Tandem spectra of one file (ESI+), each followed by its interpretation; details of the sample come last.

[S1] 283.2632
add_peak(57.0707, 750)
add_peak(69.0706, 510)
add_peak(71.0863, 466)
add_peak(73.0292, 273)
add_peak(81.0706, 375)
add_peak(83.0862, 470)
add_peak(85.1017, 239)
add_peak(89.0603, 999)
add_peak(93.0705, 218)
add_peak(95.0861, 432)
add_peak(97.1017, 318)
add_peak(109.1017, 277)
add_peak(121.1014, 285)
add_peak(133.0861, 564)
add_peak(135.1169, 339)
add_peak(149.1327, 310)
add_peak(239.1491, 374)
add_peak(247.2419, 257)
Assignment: Ion formula C18H35O2+; adduct and structure open. Confidence 1.00. Retention 0.3 min.
Peaks: 57.0707 C4H9+ | 69.0706 C5H9+ | 71.0863 C5H11+ | 73.0292 C3H5O2+ | 81.0706 C6H9+ | 83.0862 C6H11+ | 85.1017 C6H13+ | 93.0705 C7H9+ | 95.0861 C7H11+ | 97.1017 C7H13+ | 109.1017 C8H13+ | 121.1014 C9H13+ | 135.1169 C10H15+ | 149.1327 C11H17+ | 247.2419 C18H31+ loss of 2 H2O

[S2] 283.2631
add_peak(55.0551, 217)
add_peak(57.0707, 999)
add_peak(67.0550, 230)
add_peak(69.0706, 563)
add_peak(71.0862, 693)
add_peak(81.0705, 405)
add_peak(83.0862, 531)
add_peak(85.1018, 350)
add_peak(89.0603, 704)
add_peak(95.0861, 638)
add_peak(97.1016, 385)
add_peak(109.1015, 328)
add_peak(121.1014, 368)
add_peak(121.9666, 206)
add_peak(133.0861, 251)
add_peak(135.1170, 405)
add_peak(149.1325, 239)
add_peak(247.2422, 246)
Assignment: Ion formula C18H35O2+; adduct and structure open. Likely class: Fatty Acyls. Confidence 1.00. Retention 1.7 min.
Peaks: 55.0551 C4H7+ | 57.0707 C4H9+ | 67.0550 C5H7+ | 69.0706 C5H9+ | 71.0862 C5H11+ | 81.0705 C6H9+ | 83.0862 C6H11+ | 85.1018 C6H13+ | 95.0861 C7H11+ | 97.1016 C7H13+ | 109.1015 C8H13+ | 121.1014 C9H13+ | 135.1170 C10H15+ | 149.1325 C11H17+ | 247.2422 C18H31+ loss of 2 H2O

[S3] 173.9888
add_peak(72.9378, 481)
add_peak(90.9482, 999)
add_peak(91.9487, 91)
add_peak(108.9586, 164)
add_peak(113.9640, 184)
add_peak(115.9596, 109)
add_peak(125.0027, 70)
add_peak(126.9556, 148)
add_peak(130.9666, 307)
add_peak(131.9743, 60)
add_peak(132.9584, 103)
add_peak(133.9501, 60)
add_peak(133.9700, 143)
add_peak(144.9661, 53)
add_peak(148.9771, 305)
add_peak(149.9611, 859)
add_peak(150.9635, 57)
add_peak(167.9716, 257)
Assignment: No confident match or formula. Retention 2.1 min.

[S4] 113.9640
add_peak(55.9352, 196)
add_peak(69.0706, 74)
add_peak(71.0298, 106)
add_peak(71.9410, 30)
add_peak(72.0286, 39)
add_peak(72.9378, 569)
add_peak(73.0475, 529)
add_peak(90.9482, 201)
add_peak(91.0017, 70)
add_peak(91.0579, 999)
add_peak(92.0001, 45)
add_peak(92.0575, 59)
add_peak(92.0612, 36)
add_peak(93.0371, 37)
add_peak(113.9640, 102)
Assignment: Not annotated. Retention 2.2 min.

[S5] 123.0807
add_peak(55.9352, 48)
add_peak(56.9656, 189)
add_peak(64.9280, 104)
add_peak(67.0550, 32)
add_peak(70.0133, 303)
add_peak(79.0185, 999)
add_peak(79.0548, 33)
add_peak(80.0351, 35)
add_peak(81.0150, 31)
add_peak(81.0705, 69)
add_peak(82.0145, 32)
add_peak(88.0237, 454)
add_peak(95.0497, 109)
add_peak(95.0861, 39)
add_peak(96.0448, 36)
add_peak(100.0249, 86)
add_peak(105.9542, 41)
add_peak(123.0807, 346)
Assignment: Likely formula C8H10O ([M+H]+, ion C8H11O+). Confidence 0.98. Retention 2.8 min.
Peaks: 79.0185 C5H3O+ loss of C3H8 | 81.0705 C6H9+ loss of C2H2O | 95.0497 C6H7O+ loss of C2H4 | 123.0807 C8H11O+ precursor

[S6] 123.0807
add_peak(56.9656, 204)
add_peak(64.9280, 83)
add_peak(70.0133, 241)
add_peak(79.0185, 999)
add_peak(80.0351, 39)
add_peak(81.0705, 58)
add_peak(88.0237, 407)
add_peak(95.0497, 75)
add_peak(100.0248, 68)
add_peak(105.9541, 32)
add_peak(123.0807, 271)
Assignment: Likely formula C8H10O ([M+H]+, ion C8H11O+). Confidence 0.98. Retention 3.0 min.
Peaks: 79.0185 C5H3O+ loss of C3H8 | 81.0705 C6H9+ loss of C2H2O | 95.0497 C6H7O+ loss of C2H4 | 123.0807 C8H11O+ precursor

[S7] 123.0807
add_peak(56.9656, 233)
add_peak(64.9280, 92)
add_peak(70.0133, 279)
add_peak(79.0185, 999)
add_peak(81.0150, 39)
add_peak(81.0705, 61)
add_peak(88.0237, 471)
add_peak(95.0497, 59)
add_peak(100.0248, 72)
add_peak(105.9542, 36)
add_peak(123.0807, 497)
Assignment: Likely formula C8H10O ([M+H]+, ion C8H11O+). Confidence 0.98. Retention 3.3 min.
Peaks: 79.0185 C5H3O+ loss of C3H8 | 81.0705 C6H9+ loss of C2H2O | 95.0497 C6H7O+ loss of C2H4 | 123.0807 C8H11O+ precursor

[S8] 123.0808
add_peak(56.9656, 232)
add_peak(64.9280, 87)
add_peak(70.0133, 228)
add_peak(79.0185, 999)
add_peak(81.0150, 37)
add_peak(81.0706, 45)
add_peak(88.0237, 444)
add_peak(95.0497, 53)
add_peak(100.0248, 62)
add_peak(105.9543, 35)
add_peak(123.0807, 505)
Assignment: Likely formula C8H10O ([M+H]+, ion C8H11O+). Confidence 0.98. Retention 3.5 min.
Peaks: 79.0185 C5H3O+ loss of C3H8 | 81.0706 C6H9+ loss of C2H2O | 95.0497 C6H7O+ loss of C2H4 | 123.0807 C8H11O+ precursor

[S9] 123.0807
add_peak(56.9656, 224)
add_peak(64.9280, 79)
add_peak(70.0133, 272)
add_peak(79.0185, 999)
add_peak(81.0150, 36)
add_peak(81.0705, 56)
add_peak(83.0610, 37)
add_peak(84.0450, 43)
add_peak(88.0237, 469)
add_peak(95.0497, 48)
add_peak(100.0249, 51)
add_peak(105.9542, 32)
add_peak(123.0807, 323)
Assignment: Likely formula C8H10O ([M+H]+, ion C8H11O+). Confidence 0.99. Retention 3.7 min.
Peaks: 79.0185 C5H3O+ loss of C3H8 | 81.0705 C6H9+ loss of C2H2O | 95.0497 C6H7O+ loss of C2H4 | 123.0807 C8H11O+ precursor

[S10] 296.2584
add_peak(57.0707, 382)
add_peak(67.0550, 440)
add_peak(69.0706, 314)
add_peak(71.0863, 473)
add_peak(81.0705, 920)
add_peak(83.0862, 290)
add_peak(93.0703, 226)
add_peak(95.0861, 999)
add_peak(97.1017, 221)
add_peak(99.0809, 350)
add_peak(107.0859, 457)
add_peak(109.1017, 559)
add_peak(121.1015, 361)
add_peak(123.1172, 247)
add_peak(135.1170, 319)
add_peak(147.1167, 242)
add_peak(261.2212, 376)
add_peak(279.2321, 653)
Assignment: Ion formula C18H34NO2+; adduct and structure open. Confidence 0.99. Retention 3.9 min.
Peaks: 57.0707 C4H9+ | 67.0550 C5H7+ | 69.0706 C5H9+ | 71.0863 C5H11+ | 81.0705 C6H9+ | 83.0862 C6H11+ | 93.0703 C7H9+ | 95.0861 C7H11+ | 97.1017 C7H13+ | 99.0809 C6H11O+ | 107.0859 C8H11+ | 109.1017 C8H13+ | 121.1015 C9H13+ | 123.1172 C9H15+ | 135.1170 C10H15+ | 147.1167 C11H15+ | 261.2212 C18H29O+ loss of H2O + NH3 | 279.2321 C18H31O2+ loss of NH3

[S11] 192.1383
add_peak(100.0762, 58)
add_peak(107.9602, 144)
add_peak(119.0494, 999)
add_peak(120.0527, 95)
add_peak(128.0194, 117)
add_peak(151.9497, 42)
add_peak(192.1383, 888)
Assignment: Ion formula C12H18NO+; adduct and structure open. Likely class: Benzene and substituted derivatives. Confidence 1.00. Retention 4.0 min.
Peaks: 100.0762 C5H10NO+ loss of C7H8 | 119.0494 C8H7O+ loss of C4H11N | 192.1383 C12H18NO+ precursor

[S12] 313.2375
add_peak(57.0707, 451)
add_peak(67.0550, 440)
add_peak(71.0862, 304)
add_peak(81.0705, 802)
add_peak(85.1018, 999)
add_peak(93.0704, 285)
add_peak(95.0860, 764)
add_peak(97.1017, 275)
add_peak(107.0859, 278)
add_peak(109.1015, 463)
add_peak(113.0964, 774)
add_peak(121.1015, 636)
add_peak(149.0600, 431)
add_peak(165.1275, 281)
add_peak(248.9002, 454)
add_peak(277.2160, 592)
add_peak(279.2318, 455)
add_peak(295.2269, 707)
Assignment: Ion formula C18H33O4+; adduct and structure open. Confidence 0.99. Retention 4.1 min.
Structure candidates for C18H32O4 [M+H]+, most likely first: 10,12-dioxooctadecanoic acid, CCCCCCC(=O)CC(=O)CCCCCCCCC(=O)O, p=0.13 | none of these, p=0.87
Peaks: 57.0707 C4H9+ | 67.0550 C5H7+ | 71.0862 C5H11+ | 81.0705 C6H9+ | 85.1018 C6H13+ | 93.0704 C7H9+ | 95.0860 C7H11+ | 97.1017 C7H13+ | 107.0859 C8H11+ | 109.1015 C8H13+ | 113.0964 C7H13O+ | 121.1015 C9H13+ | 149.0600 C9H9O2+ | 165.1275 C11H17O+ | 277.2160 C18H29O2+ loss of 2 H2O | 295.2269 C18H31O3+ loss of H2O

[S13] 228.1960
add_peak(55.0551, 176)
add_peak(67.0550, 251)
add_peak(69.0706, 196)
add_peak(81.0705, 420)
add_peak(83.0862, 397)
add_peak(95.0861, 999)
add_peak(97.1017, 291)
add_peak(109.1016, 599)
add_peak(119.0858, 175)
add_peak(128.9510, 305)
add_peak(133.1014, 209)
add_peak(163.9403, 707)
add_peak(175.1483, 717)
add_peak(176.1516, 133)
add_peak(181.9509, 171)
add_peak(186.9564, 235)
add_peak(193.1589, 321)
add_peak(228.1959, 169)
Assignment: Ion formula C13H26NO2+; adduct and structure open. Confidence 1.00. Retention 4.2 min.
Peaks: 55.0551 C4H7+ | 67.0550 C5H7+ | 69.0706 C5H9+ | 81.0705 C6H9+ | 83.0862 C6H11+ | 95.0861 C7H11+ | 97.1017 C7H13+ | 109.1016 C8H13+ | 119.0858 C9H11+ | 133.1014 C10H13+ loss of C3H13NO2 | 175.1483 C13H19+ loss of 2 H2O + NH3 | 193.1589 C13H21O+ loss of H2O + NH3 | 228.1959 C13H26NO2+ precursor

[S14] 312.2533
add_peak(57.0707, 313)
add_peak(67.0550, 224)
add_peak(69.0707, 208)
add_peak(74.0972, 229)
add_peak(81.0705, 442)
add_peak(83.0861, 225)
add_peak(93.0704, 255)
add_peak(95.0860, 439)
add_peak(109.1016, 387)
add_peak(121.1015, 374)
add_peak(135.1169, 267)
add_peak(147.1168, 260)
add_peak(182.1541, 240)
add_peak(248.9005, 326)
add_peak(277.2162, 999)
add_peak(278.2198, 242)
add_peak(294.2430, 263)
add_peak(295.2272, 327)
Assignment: Ion formula C18H34NO3+; adduct and structure open. Confidence 1.00. Retention 4.2 min.
Peaks: 57.0707 C4H9+ | 67.0550 C5H7+ | 69.0707 C5H9+ | 81.0705 C6H9+ | 83.0861 C6H11+ | 93.0704 C7H9+ | 95.0860 C7H11+ | 109.1016 C8H13+ | 121.1015 C9H13+ | 135.1169 C10H15+ | 147.1168 C11H15+ | 182.1541 C11H20NO+ | 277.2162 C18H29O2+ loss of H2O + NH3 | 294.2430 C18H32NO2+ loss of H2O | 295.2272 C18H31O3+ loss of NH3

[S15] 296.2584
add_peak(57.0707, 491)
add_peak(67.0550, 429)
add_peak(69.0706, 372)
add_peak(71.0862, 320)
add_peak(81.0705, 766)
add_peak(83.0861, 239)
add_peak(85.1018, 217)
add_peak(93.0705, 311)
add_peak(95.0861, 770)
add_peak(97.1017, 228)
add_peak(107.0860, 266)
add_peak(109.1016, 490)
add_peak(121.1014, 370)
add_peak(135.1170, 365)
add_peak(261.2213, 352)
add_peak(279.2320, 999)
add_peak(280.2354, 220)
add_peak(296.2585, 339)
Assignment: Ion formula C18H34NO2+; adduct and structure open. Confidence 1.00. Retention 4.3 min.
Peaks: 57.0707 C4H9+ | 67.0550 C5H7+ | 69.0706 C5H9+ | 71.0862 C5H11+ | 81.0705 C6H9+ | 83.0861 C6H11+ | 85.1018 C6H13+ | 93.0705 C7H9+ | 95.0861 C7H11+ | 97.1017 C7H13+ | 107.0860 C8H11+ | 109.1016 C8H13+ | 121.1014 C9H13+ | 135.1170 C10H15+ | 261.2213 C18H29O+ loss of H2O + NH3 | 279.2320 C18H31O2+ loss of NH3 | 296.2585 C18H34NO2+ precursor

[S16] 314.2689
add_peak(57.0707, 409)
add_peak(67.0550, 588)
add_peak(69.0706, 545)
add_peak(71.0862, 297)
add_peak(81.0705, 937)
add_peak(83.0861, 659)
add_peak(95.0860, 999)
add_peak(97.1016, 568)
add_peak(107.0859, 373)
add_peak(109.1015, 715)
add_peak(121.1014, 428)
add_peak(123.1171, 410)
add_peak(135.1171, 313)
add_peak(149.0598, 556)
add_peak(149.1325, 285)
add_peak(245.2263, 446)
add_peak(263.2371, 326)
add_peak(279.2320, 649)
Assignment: Ion formula C18H36NO3+; adduct and structure open. Confidence 1.00. Retention 4.4 min.
Peaks: 57.0707 C4H9+ | 67.0550 C5H7+ | 69.0706 C5H9+ | 71.0862 C5H11+ | 81.0705 C6H9+ | 83.0861 C6H11+ | 95.0860 C7H11+ | 97.1016 C7H13+ | 107.0859 C8H11+ | 109.1015 C8H13+ | 121.1014 C9H13+ | 123.1171 C9H15+ | 135.1171 C10H15+ | 149.1325 C11H17+ | 279.2320 C18H31O2+ loss of H2O + NH3

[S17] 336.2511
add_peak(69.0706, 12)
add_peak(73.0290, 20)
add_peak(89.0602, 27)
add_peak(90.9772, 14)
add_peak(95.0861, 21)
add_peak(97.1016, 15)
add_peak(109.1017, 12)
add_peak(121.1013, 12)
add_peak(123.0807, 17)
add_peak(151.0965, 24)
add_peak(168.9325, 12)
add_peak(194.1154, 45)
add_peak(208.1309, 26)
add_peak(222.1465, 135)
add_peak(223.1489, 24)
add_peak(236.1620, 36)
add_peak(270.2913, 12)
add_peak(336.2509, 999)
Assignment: Likely formula C18H35NO3 ([M+Na]+, ion C18H35NNaO3+). Confidence 0.97. Retention 4.5 min.
Structure candidates for C18H35NO3 [M+Na]+, most likely first: N-palmitoylglycine, CCCCCCCCCCCCCCCC(=O)NCC(=O)O, p=0.30 | N,12-dihydroxyoctadec-9-enamide, CCCCCCC(O)CC=CCCCCCCCC(=O)NO, p=0.05 | 9-(nonanoylamino)nonanoic Acid, CCCCCCCCC(=O)NCCCCCCCCC(=O)O, p=0.04 | none of these, p=0.61
Peaks: 69.0706 C5H9+ | 73.0290 C3H5O2+ | 95.0861 C7H11+ | 97.1016 C7H13+ | 109.1017 C8H13+ | 121.1013 C9H13+ | 123.0807 C8H11O+ | 194.1154 C9H17NNaO2+ | 208.1309 C10H19NNaO2+ | 222.1465 C11H21NNaO2+ | 236.1620 C12H23NNaO2+ | 336.2509 C18H35NNaO3+ precursor

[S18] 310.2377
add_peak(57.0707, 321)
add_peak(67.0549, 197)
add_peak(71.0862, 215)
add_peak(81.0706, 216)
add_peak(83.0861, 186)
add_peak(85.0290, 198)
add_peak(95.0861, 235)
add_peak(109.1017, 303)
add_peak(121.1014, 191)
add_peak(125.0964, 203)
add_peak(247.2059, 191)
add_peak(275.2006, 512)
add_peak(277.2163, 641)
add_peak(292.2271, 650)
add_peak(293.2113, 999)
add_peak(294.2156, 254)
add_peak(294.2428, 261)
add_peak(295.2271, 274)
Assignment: Ion formula C18H32NO3+; adduct and structure open. Confidence 0.99. Retention 4.6 min.
Peaks: 57.0707 C4H9+ | 67.0549 C5H7+ | 71.0862 C5H11+ | 81.0706 C6H9+ | 83.0861 C6H11+ | 85.0290 C4H5O2+ | 95.0861 C7H11+ | 109.1017 C8H13+ | 121.1014 C9H13+ | 125.0964 C8H13O+ | 247.2059 C17H27O+ loss of CH5NO2 | 275.2006 C18H27O2+ loss of H2O + NH3 | 292.2271 C18H30NO2+ loss of H2O | 293.2113 C18H29O3+ loss of NH3

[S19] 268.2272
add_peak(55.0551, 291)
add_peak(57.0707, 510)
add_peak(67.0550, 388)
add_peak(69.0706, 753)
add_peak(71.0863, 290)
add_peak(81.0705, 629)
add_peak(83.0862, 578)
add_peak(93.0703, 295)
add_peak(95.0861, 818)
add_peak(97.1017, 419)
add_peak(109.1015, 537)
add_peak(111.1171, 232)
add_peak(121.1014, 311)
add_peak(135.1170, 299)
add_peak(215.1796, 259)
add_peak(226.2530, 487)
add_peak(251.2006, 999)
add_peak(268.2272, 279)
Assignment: Ion formula C16H30NO2+; adduct and structure open. Confidence 0.98. Retention 4.6 min.
Peaks: 55.0551 C4H7+ | 57.0707 C4H9+ | 67.0550 C5H7+ | 69.0706 C5H9+ | 71.0863 C5H11+ | 81.0705 C6H9+ | 83.0862 C6H11+ | 93.0703 C7H9+ | 95.0861 C7H11+ | 97.1017 C7H13+ | 109.1015 C8H13+ | 111.1171 C8H15+ | 121.1014 C9H13+ | 135.1170 C10H15+ | 215.1796 C16H23+ loss of 2 H2O + NH3 | 251.2006 C16H27O2+ loss of NH3 | 268.2272 C16H30NO2+ precursor

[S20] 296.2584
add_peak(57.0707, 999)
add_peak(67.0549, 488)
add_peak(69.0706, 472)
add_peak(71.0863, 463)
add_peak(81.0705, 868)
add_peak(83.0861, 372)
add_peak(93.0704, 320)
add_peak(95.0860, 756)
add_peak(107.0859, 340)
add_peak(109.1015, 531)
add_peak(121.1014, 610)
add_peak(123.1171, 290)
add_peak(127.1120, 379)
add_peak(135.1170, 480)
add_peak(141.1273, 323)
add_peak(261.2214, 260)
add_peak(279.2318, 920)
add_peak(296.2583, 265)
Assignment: Ion formula C18H34NO2+; adduct and structure open. Confidence 1.00. Retention 4.7 min.
Peaks: 57.0707 C4H9+ | 67.0549 C5H7+ | 69.0706 C5H9+ | 71.0863 C5H11+ | 81.0705 C6H9+ | 83.0861 C6H11+ | 93.0704 C7H9+ | 95.0860 C7H11+ | 107.0859 C8H11+ | 109.1015 C8H13+ | 121.1014 C9H13+ | 123.1171 C9H15+ | 127.1120 C8H15O+ | 135.1170 C10H15+ | 141.1273 C9H17O+ | 261.2214 C18H29O+ loss of H2O + NH3 | 279.2318 C18H31O2+ loss of NH3 | 296.2583 C18H34NO2+ precursor

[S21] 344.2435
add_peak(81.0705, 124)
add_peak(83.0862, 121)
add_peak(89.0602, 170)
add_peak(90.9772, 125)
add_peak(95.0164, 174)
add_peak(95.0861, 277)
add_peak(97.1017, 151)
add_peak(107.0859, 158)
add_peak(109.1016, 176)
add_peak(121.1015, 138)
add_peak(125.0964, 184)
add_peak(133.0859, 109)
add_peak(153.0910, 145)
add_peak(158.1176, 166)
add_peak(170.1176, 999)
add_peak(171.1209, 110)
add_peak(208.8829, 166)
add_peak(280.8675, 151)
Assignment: Ion formula C18H34NO5+; adduct and structure open. Confidence 0.98. Retention 4.7 min.
Peaks: 81.0705 C6H9+ | 83.0862 C6H11+ | 95.0861 C7H11+ | 97.1017 C7H13+ | 107.0859 C8H11+ | 109.1016 C8H13+ | 121.1015 C9H13+ | 125.0964 C8H13O+ | 153.0910 C9H13O2+ | 158.1176 C8H16NO2+ | 170.1176 C9H16NO2+

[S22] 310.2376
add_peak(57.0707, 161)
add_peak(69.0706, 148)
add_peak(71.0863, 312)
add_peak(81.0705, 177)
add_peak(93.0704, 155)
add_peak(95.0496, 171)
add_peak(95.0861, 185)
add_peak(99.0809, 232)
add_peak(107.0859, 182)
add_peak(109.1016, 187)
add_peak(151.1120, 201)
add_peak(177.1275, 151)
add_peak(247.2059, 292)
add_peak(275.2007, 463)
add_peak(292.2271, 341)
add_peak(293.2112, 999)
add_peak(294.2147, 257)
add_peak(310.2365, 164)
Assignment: Ion formula C18H32NO3+; adduct and structure open. Confidence 1.00. Retention 4.8 min.
Peaks: 57.0707 C4H9+ | 69.0706 C5H9+ | 71.0863 C5H11+ | 81.0705 C6H9+ | 93.0704 C7H9+ | 95.0496 C6H7O+ | 95.0861 C7H11+ | 99.0809 C6H11O+ | 107.0859 C8H11+ | 109.1016 C8H13+ | 151.1120 C10H15O+ | 177.1275 C12H17O+ | 247.2059 C17H27O+ loss of CH5NO2 | 275.2007 C18H27O2+ loss of H2O + NH3 | 292.2271 C18H30NO2+ loss of H2O | 293.2112 C18H29O3+ loss of NH3 | 310.2365 C18H32NO3+ precursor

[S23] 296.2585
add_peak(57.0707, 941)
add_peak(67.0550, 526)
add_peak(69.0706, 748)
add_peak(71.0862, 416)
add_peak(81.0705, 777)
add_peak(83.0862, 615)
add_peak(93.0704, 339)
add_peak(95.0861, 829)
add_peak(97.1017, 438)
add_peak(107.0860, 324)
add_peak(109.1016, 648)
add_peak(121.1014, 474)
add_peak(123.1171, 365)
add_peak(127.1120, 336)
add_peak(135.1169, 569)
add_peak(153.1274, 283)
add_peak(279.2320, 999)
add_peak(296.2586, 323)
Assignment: Ion formula C18H34NO2+; adduct and structure open. Confidence 1.00. Retention 4.9 min.
Peaks: 57.0707 C4H9+ | 67.0550 C5H7+ | 69.0706 C5H9+ | 71.0862 C5H11+ | 81.0705 C6H9+ | 83.0862 C6H11+ | 93.0704 C7H9+ | 95.0861 C7H11+ | 97.1017 C7H13+ | 107.0860 C8H11+ | 109.1016 C8H13+ | 121.1014 C9H13+ | 123.1171 C9H15+ | 127.1120 C8H15O+ | 135.1169 C10H15+ | 153.1274 C10H17O+ | 279.2320 C18H31O2+ loss of NH3 | 296.2586 C18H34NO2+ precursor

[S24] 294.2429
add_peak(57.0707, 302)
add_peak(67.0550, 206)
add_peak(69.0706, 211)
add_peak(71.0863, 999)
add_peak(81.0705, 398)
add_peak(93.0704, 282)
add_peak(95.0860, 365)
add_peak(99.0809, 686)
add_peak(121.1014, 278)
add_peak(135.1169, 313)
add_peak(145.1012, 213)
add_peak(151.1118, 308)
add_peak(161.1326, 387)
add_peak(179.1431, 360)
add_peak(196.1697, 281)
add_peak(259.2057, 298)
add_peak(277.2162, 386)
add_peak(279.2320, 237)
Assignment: Ion formula C18H32NO2+; adduct and structure open. Confidence 1.00. Retention 5.0 min.
Peaks: 57.0707 C4H9+ | 67.0550 C5H7+ | 69.0706 C5H9+ | 71.0863 C5H11+ | 81.0705 C6H9+ | 93.0704 C7H9+ | 95.0860 C7H11+ | 99.0809 C6H11O+ | 121.1014 C9H13+ | 135.1169 C10H15+ | 145.1012 C11H13+ | 151.1118 C10H15O+ | 161.1326 C12H17+ | 179.1431 C12H19O+ | 196.1697 C12H22NO+ loss of C6H10O | 259.2057 C18H27O+ loss of H2O + NH3 | 277.2162 C18H29O2+ loss of NH3

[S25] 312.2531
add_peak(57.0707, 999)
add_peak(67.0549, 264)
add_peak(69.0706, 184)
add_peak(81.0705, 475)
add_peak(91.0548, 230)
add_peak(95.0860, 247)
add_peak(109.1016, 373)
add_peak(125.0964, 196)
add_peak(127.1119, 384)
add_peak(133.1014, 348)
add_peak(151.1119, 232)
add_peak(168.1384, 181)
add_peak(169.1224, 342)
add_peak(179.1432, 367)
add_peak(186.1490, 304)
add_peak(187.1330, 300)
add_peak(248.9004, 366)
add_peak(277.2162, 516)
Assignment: Ion formula C18H34NO3+; adduct and structure open. Confidence 1.00. Retention 5.1 min.
Peaks: 57.0707 C4H9+ | 67.0549 C5H7+ | 69.0706 C5H9+ | 81.0705 C6H9+ | 91.0548 C7H7+ | 95.0860 C7H11+ | 109.1016 C8H13+ | 125.0964 C8H13O+ | 127.1119 C8H15O+ | 133.1014 C10H13+ | 151.1119 C10H15O+ | 168.1384 C10H18NO+ | 169.1224 C10H17O2+ | 179.1432 C12H19O+ | 186.1490 C10H20NO2+ | 187.1330 C10H19O3+ | 277.2162 C18H29O2+ loss of H2O + NH3

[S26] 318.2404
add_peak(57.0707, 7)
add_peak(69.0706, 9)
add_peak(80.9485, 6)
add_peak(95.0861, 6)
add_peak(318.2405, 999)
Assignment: Ion formula C18H33NNaO2+; adduct and structure open. Another ion of the same compound would help confirm this. Confidence 0.96. Retention 5.2 min.
Peaks: 57.0707 C4H9+ | 69.0706 C5H9+ | 95.0861 C7H11+ | 318.2405 C18H33NNaO2+ precursor

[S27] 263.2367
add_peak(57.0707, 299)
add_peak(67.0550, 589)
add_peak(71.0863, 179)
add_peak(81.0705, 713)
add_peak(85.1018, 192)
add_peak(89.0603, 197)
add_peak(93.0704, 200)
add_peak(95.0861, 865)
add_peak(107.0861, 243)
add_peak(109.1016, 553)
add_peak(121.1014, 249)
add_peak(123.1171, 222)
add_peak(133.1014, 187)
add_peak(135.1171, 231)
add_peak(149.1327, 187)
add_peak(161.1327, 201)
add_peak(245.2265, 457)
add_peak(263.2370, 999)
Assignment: Ion formula C18H31O+; adduct and structure open. Likely class: Fatty Acyls. Confidence 1.00. Retention 5.3 min.
Peaks: 57.0707 C4H9+ | 67.0550 C5H7+ | 71.0863 C5H11+ | 81.0705 C6H9+ | 85.1018 C6H13+ | 93.0704 C7H9+ | 95.0861 C7H11+ | 107.0861 C8H11+ | 109.1016 C8H13+ | 121.1014 C9H13+ | 123.1171 C9H15+ | 133.1014 C10H13+ | 135.1171 C10H15+ | 149.1327 C11H17+ | 161.1327 C12H17+ | 245.2265 C18H29+ loss of H2O | 263.2370 C18H31O+ precursor

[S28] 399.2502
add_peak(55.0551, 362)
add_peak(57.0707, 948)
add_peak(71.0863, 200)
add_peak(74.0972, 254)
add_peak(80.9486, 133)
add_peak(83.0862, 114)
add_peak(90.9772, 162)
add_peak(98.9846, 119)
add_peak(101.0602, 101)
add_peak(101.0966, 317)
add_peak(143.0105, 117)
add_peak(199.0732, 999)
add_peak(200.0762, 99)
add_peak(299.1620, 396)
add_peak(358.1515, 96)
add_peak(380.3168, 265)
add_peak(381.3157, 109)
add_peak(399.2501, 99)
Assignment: [M+H]+ of C18H39O7P: Tri(butoxyethyl)phosphate, CCCCOCCOP(=O)(OCCOCCCC)OCCOCCCC. Likely class: Organic phosphoric acids and derivatives. Confidence 0.92. Retention 5.3 min.
Structure candidates for C18H39O7P [M+H]+, most likely first: Tri(butoxyethyl)phosphate, CCCCOCCOP(=O)(OCCOCCCC)OCCOCCCC, p=0.92 | none of these, p=0.08
Peaks: 55.0551 C4H7+ | 57.0707 C4H9+ from *CCCC | 71.0863 C5H11+ | 83.0862 C6H11+ | 98.9846 H4O4P+ | 101.0602 C5H9O2+ | 101.0966 C6H13O+ from *CCOCCCC | 143.0105 C2H8O5P+ | 199.0732 C6H16O5P+ | 299.1620 C12H28O6P+ from *OP(=O)(OCCOCCCC)OCCOCCCC | 399.2501 C18H40O7P+ precursor

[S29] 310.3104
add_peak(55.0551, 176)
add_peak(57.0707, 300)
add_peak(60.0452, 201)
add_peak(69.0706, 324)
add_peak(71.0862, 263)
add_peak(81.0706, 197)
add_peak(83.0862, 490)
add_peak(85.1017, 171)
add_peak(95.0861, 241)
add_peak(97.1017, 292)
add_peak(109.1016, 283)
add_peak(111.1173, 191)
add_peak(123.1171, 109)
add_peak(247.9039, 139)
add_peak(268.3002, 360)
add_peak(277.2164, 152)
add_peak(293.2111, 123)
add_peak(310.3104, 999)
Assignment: Ion formula C20H40NO+; adduct and structure open. Confidence 1.00. Retention 5.4 min.
Structure candidates for C20H39NO [M+H]+, most likely first: N-[(Z)-octadec-9-enyl]acetamide, CCCCCCCCC=CCCCCCCCCNC(C)=O, p=0.30 | none of these, p=0.70
Peaks: 55.0551 C4H7+ | 57.0707 C4H9+ | 60.0452 C2H6NO+ | 69.0706 C5H9+ | 71.0862 C5H11+ | 81.0706 C6H9+ | 83.0862 C6H11+ | 85.1017 C6H13+ | 95.0861 C7H11+ | 97.1017 C7H13+ | 109.1016 C8H13+ | 111.1173 C8H15+ | 123.1171 C9H15+ | 268.3002 C18H38N+ loss of C2H2O | 310.3104 C20H40NO+ precursor

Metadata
MS platform: Q Exactive
Study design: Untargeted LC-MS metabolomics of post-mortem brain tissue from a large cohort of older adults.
This injection: run type: blank
Project: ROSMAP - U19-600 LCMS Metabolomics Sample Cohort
